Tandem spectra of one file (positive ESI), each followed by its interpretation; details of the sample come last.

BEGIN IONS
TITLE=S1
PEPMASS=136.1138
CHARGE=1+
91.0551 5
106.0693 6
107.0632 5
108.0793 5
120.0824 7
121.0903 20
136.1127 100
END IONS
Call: The ion is C9H14N+. Confidence 1.00. RT 12.5 min.
Peak formulas, by exact mass: 91.0551 = C7H7+ (loss of C2H7N); 108.0793 = C7H10N+ (loss of C2H4); 120.0824 = C8H10N+ (loss of CH4); 136.1127 = C9H14N+ (precursor)

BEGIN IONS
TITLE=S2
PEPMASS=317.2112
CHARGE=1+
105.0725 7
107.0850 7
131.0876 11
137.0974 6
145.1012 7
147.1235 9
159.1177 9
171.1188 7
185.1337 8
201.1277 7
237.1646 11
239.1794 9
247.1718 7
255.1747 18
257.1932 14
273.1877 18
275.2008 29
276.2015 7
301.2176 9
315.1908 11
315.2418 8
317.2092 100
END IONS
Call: The ion is C20H29O3+. Confidence 0.92. RT 7.3 min.
Possible structures for C20H28O3 [M+H]+ (probability): 17beta-Hydroxyestr-5(10)-en-3-one acetate, CC(=O)OC1CCC2C3CCC4=C(CCC(=O)C4)C3CCC12C 20%; CC12CCC3C4CCC5(C=C4CCC3C1CCC2=O)OCCO5 8%; Nandrolone acetate, CC(=O)OC1CCC2C3CCC4=CC(=O)CCC4C3CCC12C 8%; not listed 64%
Peak formulas, by exact mass: 107.0850 = C8H11+; 137.0974 = C9H13O+; 145.1012 = C11H13+; 159.1177 = C12H15+; 185.1337 = C14H17+; 201.1277 = C14H17O+; 237.1646 = C18H21+ (loss of C2H8O3); 239.1794 = C18H23+ (loss of C2H6O3); 247.1718 = C16H23O2+ (loss of C4H6O); 255.1747 = C18H23O+ (loss of C2H6O2); 273.1877 = C18H25O2+ (loss of C2H4O); 275.2008 = C18H27O2+ (loss of C2H2O); 317.2092 = C20H29O3+ (precursor)

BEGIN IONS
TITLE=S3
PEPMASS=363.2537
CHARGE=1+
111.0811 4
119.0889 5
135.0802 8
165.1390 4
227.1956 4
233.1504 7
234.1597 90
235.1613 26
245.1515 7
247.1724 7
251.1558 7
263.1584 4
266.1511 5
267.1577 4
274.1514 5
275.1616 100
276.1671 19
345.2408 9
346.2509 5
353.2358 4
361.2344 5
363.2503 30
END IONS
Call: C20H36NaO4+; most likely C20H36O4 as [M+Na]+. No structure assigned. Confidence 0.93. RT 8.1 min.
Peak formulas, by exact mass: 135.0802 = C9H11O+; 233.1504 = C13H22NaO2+; 245.1515 = C14H22NaO2+; 275.1616 = C15H24NaO3+ (loss of C5H12O); 345.2408 = C20H34NaO3+ (loss of H2O); 363.2503 = C20H36NaO4+ (precursor)

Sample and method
Organism or sample type: Cyanobacteria
MS platform: maXis
Preparation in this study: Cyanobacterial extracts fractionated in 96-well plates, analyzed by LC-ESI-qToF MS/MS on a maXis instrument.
Method: LC-ESI-qToF MS/MS, maXis
Data set: Cyanobacteria
